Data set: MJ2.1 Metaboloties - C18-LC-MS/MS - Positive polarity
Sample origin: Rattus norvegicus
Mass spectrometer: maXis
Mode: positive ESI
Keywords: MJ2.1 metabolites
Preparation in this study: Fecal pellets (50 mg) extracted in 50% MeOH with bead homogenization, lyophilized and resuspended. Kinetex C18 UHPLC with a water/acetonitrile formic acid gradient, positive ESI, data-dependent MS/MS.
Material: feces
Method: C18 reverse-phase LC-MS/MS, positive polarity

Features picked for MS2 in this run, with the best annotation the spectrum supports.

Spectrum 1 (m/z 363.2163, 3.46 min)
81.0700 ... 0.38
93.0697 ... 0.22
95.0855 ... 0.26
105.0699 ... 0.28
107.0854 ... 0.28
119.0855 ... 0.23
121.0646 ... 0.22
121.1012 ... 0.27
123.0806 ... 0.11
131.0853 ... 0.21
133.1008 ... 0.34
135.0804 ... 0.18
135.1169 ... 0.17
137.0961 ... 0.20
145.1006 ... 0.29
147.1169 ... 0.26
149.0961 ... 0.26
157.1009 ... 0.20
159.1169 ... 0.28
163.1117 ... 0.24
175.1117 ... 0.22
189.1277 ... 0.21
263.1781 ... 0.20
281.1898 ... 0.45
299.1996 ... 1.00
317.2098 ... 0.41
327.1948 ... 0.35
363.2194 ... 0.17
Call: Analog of 7-ethenyl-1,4a,7-trimethyl-6-oxo-2,3,4,8,8a,9,10,10a-octahydrophenanthrene-1-carboxylic acid (C=CC1(C)CC2CCC3C(C)(C(=O)O)CCCC3(C)C2=CC1=O); mass difference +46.0055, +CH2O2. (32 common, 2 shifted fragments) Formula C21H30O5, [M+H]+. The scaffold is a hypothesis.
Peak formulas, by exact mass: 81.0700: C6H9+; 93.0697: C7H9+; 95.0855: C7H11+; 105.0699: C8H9+; 107.0854: C8H11+; 119.0855: C9H11+; 121.0646: C8H9O+; 121.1012: C9H13+; 123.0806: C8H11O+; 131.0853: C10H11+; 133.1008: C10H13+; 135.0804: C9H11O+; 135.1169: C10H15+; 137.0961: C9H13O+; 145.1006: C11H13+; 147.1169: C11H15+; 149.0961: C10H13O+; 157.1009: C12H13+; 159.1169: C12H15+; 163.1117: C11H15O+; 175.1117: C12H15O+; 189.1277: C13H17O+; 299.1996: C20H27O2+ loss of CH2O2 + H2O; 317.2098: C20H29O3+ loss of CH2O2; 363.2194: precursor

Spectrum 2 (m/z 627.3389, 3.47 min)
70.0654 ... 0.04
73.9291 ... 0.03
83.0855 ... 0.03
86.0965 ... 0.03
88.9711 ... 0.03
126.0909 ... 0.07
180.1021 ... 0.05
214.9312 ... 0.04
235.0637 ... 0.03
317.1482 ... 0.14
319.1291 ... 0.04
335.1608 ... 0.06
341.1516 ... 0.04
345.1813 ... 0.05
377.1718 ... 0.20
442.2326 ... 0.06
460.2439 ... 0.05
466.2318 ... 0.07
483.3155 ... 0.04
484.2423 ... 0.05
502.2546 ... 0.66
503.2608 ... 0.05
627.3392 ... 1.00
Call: C33H47N4O8+; most likely C33H46N4O8 as [M+H]+. No structure assigned.
Peak formulas, by exact mass: 70.0654: C4H8N+; 83.0855: C6H11+; 86.0965: C5H12N+; 126.0909: C7H12NO+; 180.1021: C10H14NO2+; 317.1482: C17H21N2O4+; 319.1291: C16H19N2O5+; 335.1608: C17H23N2O5+; 345.1813: C19H25N2O4+; 377.1718: C19H25N2O6+; 442.2326: C24H32N3O5+; 460.2439: C24H34N3O6+; 466.2318: C26H32N3O5+; 484.2423: C26H34N3O6+; 502.2546: C26H36N3O7+; 627.3392: precursor

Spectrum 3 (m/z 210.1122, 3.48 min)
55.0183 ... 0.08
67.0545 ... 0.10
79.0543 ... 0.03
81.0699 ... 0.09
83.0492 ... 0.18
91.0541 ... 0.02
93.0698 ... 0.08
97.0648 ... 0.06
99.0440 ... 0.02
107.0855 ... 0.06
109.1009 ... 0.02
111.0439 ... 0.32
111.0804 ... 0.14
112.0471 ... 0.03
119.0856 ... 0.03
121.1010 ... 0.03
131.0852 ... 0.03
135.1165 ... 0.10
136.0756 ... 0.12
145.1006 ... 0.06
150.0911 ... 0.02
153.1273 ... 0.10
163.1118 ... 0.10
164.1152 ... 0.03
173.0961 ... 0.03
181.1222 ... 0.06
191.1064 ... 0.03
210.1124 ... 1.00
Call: Composition C11H16NO3+; not identified further.
Peak formulas, by exact mass: 55.0183: C3H3O+; 67.0545: C5H7+; 79.0543: C6H7+; 81.0699: C6H9+; 83.0492: C5H7O+; 91.0541: C7H7+; 93.0698: C7H9+; 97.0648: C6H9O+; 99.0440: C5H7O2+; 107.0855: C8H11+; 109.1009: C8H13+; 111.0439: C6H7O2+ loss of C5H9NO; 111.0804: C7H11O+ loss of C4H5NO2; 119.0856: C9H11+ loss of C2H5NO3; 121.1010: C9H13+ loss of C2H3NO3; 131.0852: C10H11+ loss of CH5NO3; 135.1165: C10H15+ loss of CHNO3; 136.0756: C8H10NO+ loss of C3H6O2; 150.0911: C9H12NO+ loss of C2H4O2; 210.1124: precursor

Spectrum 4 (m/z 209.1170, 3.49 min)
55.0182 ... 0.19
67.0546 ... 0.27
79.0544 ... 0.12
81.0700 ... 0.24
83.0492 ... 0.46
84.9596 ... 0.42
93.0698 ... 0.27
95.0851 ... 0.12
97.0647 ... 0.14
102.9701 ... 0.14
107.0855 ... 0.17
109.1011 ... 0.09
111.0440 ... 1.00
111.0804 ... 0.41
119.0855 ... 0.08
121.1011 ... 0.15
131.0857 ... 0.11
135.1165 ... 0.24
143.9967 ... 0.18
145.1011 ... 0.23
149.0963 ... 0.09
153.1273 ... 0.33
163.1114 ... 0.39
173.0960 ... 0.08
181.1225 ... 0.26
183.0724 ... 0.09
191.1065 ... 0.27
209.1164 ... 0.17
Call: Composition C12H17O3+; not identified further.
Peak formulas, by exact mass: 55.0182: C3H3O+; 67.0546: C5H7+; 79.0544: C6H7+; 81.0700: C6H9+; 83.0492: C5H7O+; 93.0698: C7H9+; 95.0851: C7H11+; 97.0647: C6H9O+; 107.0855: C8H11+; 109.1011: C8H13+; 111.0440: C6H7O2+ loss of C6H10O; 111.0804: C7H11O+ loss of C5H6O2; 119.0855: C9H11+ loss of C3H6O3; 121.1011: C9H13+ loss of C3H4O3; 131.0857: C10H11+ loss of C2H6O3; 135.1165: C10H15+ loss of C2H2O3; 145.1011: C11H13+ loss of CH2O2 + H2O; 149.0963: C10H13O+ loss of C2H4O2; 153.1273: C10H17O+ loss of C2O2; 163.1114: C11H15O+ loss of CH2O2; 173.0960: C12H13O+ loss of 2 H2O; 181.1225: C11H17O2+ loss of CO; 191.1065: C12H15O2+ loss of H2O; 209.1164: precursor

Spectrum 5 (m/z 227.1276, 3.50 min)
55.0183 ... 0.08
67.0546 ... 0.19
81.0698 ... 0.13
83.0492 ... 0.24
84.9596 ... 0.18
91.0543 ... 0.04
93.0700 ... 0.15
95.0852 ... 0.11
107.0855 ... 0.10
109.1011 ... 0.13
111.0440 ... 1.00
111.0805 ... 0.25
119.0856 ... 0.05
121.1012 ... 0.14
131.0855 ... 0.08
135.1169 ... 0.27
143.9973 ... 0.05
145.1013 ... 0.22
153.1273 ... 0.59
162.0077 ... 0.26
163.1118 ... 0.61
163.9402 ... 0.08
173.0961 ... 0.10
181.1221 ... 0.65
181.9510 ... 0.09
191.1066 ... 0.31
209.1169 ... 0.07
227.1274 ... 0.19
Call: C12H19O4+; most likely C12H18O4 as [M+H]+. No structure assigned.
Peak formulas, by exact mass: 55.0183: C3H3O+; 67.0546: C5H7+; 81.0698: C6H9+; 83.0492: C5H7O+; 91.0543: C7H7+; 93.0700: C7H9+; 95.0852: C7H11+; 107.0855: C8H11+; 109.1011: C8H13+; 111.0440: C6H7O2+; 111.0805: C7H11O+; 119.0856: C9H11+; 121.1012: C9H13+; 131.0855: C10H11+ loss of C2H8O4; 135.1169: C10H15+ loss of C2H4O4; 145.1013: C11H13+ loss of CH6O4; 153.1273: C10H17O+ loss of C2H2O3; 163.1118: C11H15O+ loss of CH2O2 + H2O; 173.0961: C12H13O+ loss of 3 H2O; 181.1221: C11H17O2+ loss of CH2O2; 191.1066: C12H15O2+ loss of 2 H2O; 209.1169: C12H17O3+ loss of H2O; 227.1274: precursor
